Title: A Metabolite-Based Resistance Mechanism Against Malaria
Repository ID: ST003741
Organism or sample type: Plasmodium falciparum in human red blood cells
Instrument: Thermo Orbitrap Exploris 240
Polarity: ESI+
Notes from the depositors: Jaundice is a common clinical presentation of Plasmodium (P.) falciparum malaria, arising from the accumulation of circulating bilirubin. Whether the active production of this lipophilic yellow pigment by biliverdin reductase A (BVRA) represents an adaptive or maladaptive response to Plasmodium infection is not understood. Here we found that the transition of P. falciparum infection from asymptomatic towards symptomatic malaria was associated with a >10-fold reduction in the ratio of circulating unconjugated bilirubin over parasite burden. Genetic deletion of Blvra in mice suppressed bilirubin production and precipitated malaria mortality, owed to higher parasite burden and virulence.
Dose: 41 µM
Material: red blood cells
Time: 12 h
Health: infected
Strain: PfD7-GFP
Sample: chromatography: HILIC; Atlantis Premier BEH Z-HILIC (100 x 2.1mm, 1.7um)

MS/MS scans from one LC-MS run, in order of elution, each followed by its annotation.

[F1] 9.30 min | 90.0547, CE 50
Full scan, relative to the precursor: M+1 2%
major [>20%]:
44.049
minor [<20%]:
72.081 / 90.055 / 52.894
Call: The ion is C3H8NO2+. May be an in-source fragment. (p = 1.00).
Peak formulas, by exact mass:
m/z 90.055 C3H8NO2+ precursor
m/z 44.049 C2H6N+ loss of CH2O2

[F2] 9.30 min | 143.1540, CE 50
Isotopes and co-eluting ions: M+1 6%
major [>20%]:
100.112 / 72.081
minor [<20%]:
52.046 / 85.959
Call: The ion is C8H19N2+. (p = 0.98).
Peak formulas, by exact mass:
m/z 100.112 C6H14N+ loss of C2H5N
m/z 72.081 C4H10N+ loss of C4H9N

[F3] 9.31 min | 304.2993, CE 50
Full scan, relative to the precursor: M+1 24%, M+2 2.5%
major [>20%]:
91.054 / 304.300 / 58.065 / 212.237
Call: Benzododecinium, CCCCCCCCCCCC[N+](C)(C)Cc1ccccc1 or a close isomer (C21H38N, [M]+). Class: Benzene and substituted derivatives. (p = 0.97).
Peak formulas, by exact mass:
m/z 304.300 C21H38N+ precursor
m/z 212.237 C14H30N+ loss of C7H8
m/z 91.054 C7H7+
m/z 58.065 C3H8N+
Chance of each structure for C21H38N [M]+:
97% Benzododecinium, CCCCCCCCCCCC[N+](C)(C)Cc1ccccc1
3% none of these

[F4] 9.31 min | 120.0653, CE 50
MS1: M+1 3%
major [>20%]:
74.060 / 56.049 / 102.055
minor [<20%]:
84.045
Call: Ion C4H10NO3+, likely [M+H]+ of C4H9NO3; structure open. Class: Carboxylic acids and derivatives. (p = 1.00).
Peak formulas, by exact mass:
m/z 102.055 C4H8NO2+ loss of H2O
m/z 84.045 C4H6NO+ loss of 2 H2O
m/z 74.060 C3H8NO+ loss of CH2O2
m/z 56.049 C3H6N+ loss of CH2O2 + H2O
Chance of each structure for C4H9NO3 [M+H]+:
16% threonine, CC(O)C(N)C(=O)O
84% none of these

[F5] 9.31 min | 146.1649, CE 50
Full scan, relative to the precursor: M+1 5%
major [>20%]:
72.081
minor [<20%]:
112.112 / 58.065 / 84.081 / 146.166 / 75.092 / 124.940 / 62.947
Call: Ion C7H20N3+, likely [M+H]+ of C7H19N3; structure open. Class: Organonitrogen compounds. (p = 0.98).
Peak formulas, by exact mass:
m/z 146.166 C7H20N3+ precursor
m/z 75.092 C3H11N2+ loss of C4H9N
m/z 72.081 C4H10N+ loss of C3H10N2
m/z 58.065 C3H8N+ loss of C4H12N2
Chance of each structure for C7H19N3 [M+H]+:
30% spermidine, NCCCCNCCCN
70% none of these

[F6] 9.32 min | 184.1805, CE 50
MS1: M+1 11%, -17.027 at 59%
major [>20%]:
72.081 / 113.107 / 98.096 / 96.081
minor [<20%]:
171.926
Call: Ion C10H22N3+, likely [M+H]+ of C10H21N3; structure open. (p = 0.91).
Peak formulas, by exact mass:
m/z 113.107 C6H13N2+ loss of C4H9N
m/z 98.096 C6H12N+ loss of C4H10N2
m/z 96.081 C6H10N+ loss of C4H12N2
m/z 72.081 C4H10N+ loss of C6H12N2
Chance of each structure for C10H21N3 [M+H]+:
18% N'-(3,4,5,6-tetrahydro-2H-azepin-7-yl)butane-1,4-diamine, NCCCCNC1=NCCCCC1
82% none of these

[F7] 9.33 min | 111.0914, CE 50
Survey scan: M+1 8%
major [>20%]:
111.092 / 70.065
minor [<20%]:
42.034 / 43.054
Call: The ion is C6H11N2+. (p = 0.99).
Peak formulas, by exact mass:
m/z 111.092 C6H11N2+ precursor
m/z 70.065 C4H8N+ loss of C2H3N
m/z 43.054 C3H7+ loss of C3H4N2
m/z 42.034 C2H4N+ loss of C4H7N

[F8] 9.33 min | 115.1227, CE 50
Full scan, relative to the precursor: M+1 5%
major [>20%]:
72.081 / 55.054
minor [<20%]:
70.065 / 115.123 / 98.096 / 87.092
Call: Ion C6H15N2+, likely [M+H]+ of C6H14N2; structure open. (p = 0.74).
Peak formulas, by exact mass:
m/z 115.123 C6H15N2+ precursor
m/z 98.096 C6H12N+ loss of NH3
m/z 72.081 C4H10N+ loss of C2H5N
m/z 70.065 C4H8N+ loss of C2H7N
m/z 55.054 C4H7+ loss of C2H8N2
Chance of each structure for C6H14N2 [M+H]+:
5% 2,4,5-trimethylimidazolidine, CC1NC(C)C(C)N1
4% 2-methyl-1,3-diazepane, CC1NCCCCN1
4% N'-ethenylbutane-1,4-diamine, C=CNCCCCN
3% 2-(aziridin-1-yl)-2-methylpropan-1-amine, CC(C)(CN)N1CC1
84% none of these
